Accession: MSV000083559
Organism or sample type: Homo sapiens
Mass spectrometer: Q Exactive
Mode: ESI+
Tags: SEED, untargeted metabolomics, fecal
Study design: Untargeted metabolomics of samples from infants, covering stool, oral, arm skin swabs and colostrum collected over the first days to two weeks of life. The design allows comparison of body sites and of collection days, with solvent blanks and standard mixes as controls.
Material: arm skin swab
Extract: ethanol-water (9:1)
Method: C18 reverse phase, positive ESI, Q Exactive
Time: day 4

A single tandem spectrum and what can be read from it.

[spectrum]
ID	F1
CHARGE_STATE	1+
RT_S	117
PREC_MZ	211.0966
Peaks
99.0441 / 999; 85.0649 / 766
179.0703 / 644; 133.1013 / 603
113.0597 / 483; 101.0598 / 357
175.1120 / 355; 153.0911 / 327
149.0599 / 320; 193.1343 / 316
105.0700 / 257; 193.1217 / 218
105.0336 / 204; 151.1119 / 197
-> Likely formula C11H14O4 ([M+H]+, ion C11H15O4+). Estimated probability 0.76.
Peaks: 85.0649 C5H9O+ | 99.0441 C5H7O2+ | 101.0598 C5H9O2+ | 105.0336 C7H5O+ | 105.0700 C8H9+ | 113.0597 C6H9O2+ (C5H6O2 lost) | 133.1013 C10H13+ (CH2O4 lost) | 149.0599 C9H9O2+ (C2H6O2 lost) | 153.0911 C9H13O2+ (C2H2O2 lost) | 179.0703 C10H11O3+ (CH4O lost)
